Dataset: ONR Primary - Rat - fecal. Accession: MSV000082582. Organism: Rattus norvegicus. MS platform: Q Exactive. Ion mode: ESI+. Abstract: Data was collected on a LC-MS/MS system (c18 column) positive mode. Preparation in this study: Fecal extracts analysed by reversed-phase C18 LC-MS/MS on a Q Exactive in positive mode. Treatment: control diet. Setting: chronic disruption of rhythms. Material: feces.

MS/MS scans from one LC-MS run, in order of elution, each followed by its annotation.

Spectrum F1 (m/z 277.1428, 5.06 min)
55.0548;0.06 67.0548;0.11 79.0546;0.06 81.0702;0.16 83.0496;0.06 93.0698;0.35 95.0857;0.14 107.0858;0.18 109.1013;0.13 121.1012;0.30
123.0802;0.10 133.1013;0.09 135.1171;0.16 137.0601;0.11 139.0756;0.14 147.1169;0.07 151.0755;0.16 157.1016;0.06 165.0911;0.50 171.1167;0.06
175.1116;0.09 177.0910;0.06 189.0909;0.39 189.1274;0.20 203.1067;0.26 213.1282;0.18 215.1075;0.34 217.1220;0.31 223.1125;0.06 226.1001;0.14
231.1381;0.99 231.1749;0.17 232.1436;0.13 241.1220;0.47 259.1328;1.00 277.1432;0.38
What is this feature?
Assigned ions: 259.1328 C16H19O3+, 231.1381 C15H19O2+. Composition C16H21O4+; not identified further.
Chance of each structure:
0.17 CC1=C(C)C(=O)C(CCC2(C)CCC(=O)O2)=C(C)C1=O as [M+H]+
0.11 Tocopheronic acid, CC1=C(C)C(=O)C(CCC(C)(O)CCC(=O)O)=C(C)C1=O as [M+H-H2O]+
0.09 CC(=CCC1=C(C)C(=O)C(C)=C(C)C1=O)CCC(=O)O as [M+H]+
0.63 not listed

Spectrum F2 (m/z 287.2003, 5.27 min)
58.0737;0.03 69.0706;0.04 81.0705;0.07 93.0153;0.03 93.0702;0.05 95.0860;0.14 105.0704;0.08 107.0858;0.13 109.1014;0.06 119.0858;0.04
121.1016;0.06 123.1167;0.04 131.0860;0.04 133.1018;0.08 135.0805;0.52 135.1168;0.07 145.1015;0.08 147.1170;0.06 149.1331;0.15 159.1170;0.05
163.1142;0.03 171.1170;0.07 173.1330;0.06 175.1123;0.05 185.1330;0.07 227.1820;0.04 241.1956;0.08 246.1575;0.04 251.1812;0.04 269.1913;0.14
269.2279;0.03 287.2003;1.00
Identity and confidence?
Main product ions: 149.1331 C11H17+, 135.0805 C9H11O+, 95.0860 C7H11+. Composition C19H27O2+; not identified further.

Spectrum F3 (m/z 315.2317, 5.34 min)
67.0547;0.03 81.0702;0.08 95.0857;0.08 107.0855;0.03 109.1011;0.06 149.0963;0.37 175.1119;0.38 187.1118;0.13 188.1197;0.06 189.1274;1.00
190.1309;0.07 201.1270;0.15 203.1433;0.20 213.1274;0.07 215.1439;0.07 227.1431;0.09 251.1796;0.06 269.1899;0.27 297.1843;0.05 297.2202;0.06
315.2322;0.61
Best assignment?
Peaks explained: 269.1899 C19H25O+, 203.1433 C14H19O+, 201.1270 C14H17O+, 189.1274 C13H17O+, 175.1119 C12H15O+, 149.0963 C10H13O+. Composition C21H31O2+; not identified further.

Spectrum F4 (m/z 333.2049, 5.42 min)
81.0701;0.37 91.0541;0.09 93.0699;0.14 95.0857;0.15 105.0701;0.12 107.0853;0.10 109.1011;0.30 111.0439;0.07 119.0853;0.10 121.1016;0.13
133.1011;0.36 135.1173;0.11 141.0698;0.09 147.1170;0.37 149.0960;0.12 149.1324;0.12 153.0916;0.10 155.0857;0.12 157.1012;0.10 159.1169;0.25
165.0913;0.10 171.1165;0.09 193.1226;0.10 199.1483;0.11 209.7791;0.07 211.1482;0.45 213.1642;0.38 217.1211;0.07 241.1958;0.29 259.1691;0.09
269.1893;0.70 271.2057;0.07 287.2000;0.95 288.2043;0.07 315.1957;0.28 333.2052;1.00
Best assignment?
Fragment formulas: 287.2000 C19H27O2+, 269.1893 C19H25O+. Likely formula C20H28O4 ([M+H]+, ion C20H29O4+).

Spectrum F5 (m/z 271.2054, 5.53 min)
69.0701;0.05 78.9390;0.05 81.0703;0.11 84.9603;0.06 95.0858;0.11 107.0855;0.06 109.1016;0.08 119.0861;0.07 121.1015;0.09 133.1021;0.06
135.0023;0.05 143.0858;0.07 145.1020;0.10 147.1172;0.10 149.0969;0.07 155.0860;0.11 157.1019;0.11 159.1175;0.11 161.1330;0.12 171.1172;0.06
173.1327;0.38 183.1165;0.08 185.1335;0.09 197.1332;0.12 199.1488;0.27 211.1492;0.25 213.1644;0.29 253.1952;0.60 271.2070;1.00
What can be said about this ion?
Composition C19H27O+; not identified further.

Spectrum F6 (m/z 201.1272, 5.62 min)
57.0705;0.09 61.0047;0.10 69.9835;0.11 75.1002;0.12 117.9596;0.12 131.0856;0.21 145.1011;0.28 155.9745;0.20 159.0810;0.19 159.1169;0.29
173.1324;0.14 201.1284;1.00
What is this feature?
Assigned ions: 159.1169 C12H15+, 159.0810 C11H11O+, 145.1011 C11H13+, 131.0856 C10H11+. Composition C14H17O+; not identified further.
Chance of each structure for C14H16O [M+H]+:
0.08 O=CC1(c2cccc3c2CCCC3)CC1
0.07 5,6,6a,7,8,9-hexahydro-4H-phenalene-2-carbaldehyde, O=Cc1cc2c3c(c1)CCCC3CCC2
0.06 3,4,5,6,7,8-hexahydro-2H-anthracen-1-one, O=C1CCCc2cc3c(cc21)CCCC3
0.79 not listed

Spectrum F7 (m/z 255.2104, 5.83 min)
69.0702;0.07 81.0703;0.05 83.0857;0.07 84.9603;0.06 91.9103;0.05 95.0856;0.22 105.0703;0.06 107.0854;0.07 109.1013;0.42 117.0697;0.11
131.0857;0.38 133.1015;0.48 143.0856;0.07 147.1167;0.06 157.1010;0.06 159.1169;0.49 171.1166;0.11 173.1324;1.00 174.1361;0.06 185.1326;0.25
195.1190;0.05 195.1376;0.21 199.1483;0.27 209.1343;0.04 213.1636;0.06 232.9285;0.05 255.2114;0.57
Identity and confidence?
Peaks explained: 173.1324 C13H17+, 159.1169 C12H15+, 133.1015 C10H13+. Composition C19H27+; not identified further.
Chance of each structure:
0.21 18-Norabieta-8,11,13-trien-4-ol, CC(C)c1ccc2c(c1)CCC1C(C)(O)CCCC21C as [M+H-H2O]+
0.17 C=C1CCCC2(C)c3ccc(C(C)C)cc3CCC12 as [M+H]+
0.04 CC1=CCC2(C)c3ccc(C(C)C)cc3CCC2C1 as [M+H]+
0.58 not listed

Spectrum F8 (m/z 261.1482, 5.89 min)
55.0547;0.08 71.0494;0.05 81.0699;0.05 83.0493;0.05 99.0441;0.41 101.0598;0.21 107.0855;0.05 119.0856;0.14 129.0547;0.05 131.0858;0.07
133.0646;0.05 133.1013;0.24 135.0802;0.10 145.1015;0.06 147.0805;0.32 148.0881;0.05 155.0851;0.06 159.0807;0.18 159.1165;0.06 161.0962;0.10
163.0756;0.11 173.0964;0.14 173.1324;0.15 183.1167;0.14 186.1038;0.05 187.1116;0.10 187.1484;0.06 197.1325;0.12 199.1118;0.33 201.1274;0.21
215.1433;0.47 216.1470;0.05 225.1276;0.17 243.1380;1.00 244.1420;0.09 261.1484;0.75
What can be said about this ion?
Likely formula C16H20O3 ([M+H]+, ion C16H21O3+).
Chance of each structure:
0.05 CC(O)C=CC1C=CC(=O)C1=CCCCCCC(=O)O as [M+H-H2O]+
0.05 CC=CCC1C=CC(=O)C1=CCC1CCCC(=O)O1 as [M+H]+
0.90 not listed

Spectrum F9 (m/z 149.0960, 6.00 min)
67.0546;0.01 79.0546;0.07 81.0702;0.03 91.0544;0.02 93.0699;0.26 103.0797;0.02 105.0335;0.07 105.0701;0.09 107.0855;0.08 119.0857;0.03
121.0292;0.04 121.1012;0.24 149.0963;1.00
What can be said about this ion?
Composition C10H13O+; not identified further.

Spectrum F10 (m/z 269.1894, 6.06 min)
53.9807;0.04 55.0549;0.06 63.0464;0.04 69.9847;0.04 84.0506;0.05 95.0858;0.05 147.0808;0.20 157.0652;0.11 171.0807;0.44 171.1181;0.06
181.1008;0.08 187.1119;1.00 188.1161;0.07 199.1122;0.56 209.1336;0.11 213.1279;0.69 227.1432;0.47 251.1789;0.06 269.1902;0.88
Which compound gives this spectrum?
Composition C19H25O+; not identified further. Likely class: Prenol lipids.

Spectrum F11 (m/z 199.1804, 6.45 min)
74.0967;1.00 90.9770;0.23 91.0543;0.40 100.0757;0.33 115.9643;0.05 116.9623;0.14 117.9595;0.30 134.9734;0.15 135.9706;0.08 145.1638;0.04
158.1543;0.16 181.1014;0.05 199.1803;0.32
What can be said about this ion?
Main product ions: 91.0543 C7H7+, 74.0967 C4H12N+. Likely formula C11H22N2O ([M+H]+, ion C11H23N2O+).
Chance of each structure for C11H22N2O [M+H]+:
0.38 3-cyclohexyl-1,1-diethylurea, CCN(CC)C(=O)NC1CCCCC1
0.62 not listed

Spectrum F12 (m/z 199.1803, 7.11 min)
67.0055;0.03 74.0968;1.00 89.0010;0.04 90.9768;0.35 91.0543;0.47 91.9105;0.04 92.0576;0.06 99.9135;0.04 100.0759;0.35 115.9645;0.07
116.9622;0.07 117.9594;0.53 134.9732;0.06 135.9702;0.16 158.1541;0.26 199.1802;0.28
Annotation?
Main product ions: 100.0759 C5H10NO+, 91.0543 C7H7+, 74.0968 C4H12N+. Likely formula C11H22N2O ([M+H]+, ion C11H23N2O+). Likely class: Organic carbonic acids and derivatives.
Chance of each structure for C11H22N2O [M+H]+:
0.38 3-cyclohexyl-1,1-diethylurea, CCN(CC)C(=O)NC1CCCCC1
0.62 not listed

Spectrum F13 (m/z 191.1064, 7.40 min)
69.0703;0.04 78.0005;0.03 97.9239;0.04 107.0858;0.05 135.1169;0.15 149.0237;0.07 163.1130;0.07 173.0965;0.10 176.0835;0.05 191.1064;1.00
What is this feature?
Composition C12H15O2+; not identified further.

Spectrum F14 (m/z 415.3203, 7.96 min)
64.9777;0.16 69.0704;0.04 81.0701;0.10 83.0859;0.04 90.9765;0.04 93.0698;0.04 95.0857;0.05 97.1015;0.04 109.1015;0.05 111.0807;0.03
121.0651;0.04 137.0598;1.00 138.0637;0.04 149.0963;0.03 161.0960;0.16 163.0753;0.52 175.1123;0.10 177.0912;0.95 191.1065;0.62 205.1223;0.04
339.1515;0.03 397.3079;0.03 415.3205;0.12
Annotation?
Composition C27H43O3+; not identified further.

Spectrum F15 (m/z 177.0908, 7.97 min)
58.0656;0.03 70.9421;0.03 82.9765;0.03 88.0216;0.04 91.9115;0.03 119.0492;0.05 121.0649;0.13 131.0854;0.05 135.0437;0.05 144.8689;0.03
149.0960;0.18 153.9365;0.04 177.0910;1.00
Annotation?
Composition C11H13O2+; not identified further.

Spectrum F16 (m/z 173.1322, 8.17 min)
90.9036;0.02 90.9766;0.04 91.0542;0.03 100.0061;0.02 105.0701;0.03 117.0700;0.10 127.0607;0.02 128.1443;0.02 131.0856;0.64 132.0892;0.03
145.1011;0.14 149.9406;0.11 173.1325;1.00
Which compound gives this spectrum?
Composition C13H17+; not identified further.
Chance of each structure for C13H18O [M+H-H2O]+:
0.18 2-(5,6,7,8-tetrahydronaphthalen-2-yl)propan-2-ol, CC(C)(O)c1ccc2c(c1)CCCC2
0.09 4-(4-propan-2-ylphenyl)but-3-en-2-ol, CC(O)C=Cc1ccc(C(C)C)cc1
0.05 2-methyl-6-propan-2-yl-2,3-dihydro-1H-inden-1-ol, CC(C)c1ccc2c(c1)C(O)C(C)C2
0.04 2-(5,6,7,8-tetrahydronaphthalen-1-yl)propan-2-ol, CC(C)(O)c1cccc2c1CCCC2
0.64 not listed

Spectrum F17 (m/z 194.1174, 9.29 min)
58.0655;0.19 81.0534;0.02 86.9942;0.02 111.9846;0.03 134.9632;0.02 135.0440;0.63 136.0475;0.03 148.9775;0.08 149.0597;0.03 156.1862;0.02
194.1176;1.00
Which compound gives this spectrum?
Assigned ions: 149.0597 C9H9O2+, 135.0440 C8H7O2+, 58.0655 C3H8N+. Likely formula C11H15NO2 ([M+H]+, ion C11H16NO2+).
Chance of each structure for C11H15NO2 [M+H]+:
0.08 1,3-Benzodioxolylbutanamine, CCC(N)Cc1ccc2c(c1)OCO2
0.03 CNC(C)Cc1cccc(C(=O)O)c1 (in silico)
0.89 not listed

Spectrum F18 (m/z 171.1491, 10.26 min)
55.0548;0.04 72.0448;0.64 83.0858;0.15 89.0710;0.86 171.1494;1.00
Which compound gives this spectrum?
Assigned ions: 89.0710 C3H9N2O+, 72.0448 C3H6NO+. Likely formula C9H18N2O ([M+H]+, ion C9H19N2O+).
Chance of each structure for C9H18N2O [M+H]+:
0.28 3-Cyclohexyl-1,1-dimethylurea, CN(C)C(=O)NC1CCCCC1
0.72 not listed

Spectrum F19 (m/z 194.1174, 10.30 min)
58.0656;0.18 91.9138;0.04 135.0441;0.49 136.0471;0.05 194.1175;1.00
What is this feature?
Likely formula C11H15NO2 ([M+H]+, ion C11H16NO2+).
Chance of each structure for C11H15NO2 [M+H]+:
0.17 1,3-Benzodioxolylbutanamine, CCC(N)Cc1ccc2c(c1)OCO2
0.05 3-[[ethyl(methyl)amino]methyl]benzoic acid, CCN(C)Cc1cccc(C(=O)O)c1
0.78 not listed

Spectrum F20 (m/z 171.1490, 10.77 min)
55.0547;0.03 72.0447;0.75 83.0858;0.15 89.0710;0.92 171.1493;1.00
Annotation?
Likely formula C9H18N2O ([M+H]+, ion C9H19N2O+).
Chance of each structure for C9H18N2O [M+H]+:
0.28 3-Cyclohexyl-1,1-dimethylurea, CN(C)C(=O)NC1CCCCC1
0.72 not listed

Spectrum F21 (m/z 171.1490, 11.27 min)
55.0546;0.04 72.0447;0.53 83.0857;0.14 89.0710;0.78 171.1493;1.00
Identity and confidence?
Likely formula C9H18N2O ([M+H]+, ion C9H19N2O+).
Chance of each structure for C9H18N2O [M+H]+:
0.28 3-Cyclohexyl-1,1-dimethylurea, CN(C)C(=O)NC1CCCCC1
0.72 not listed
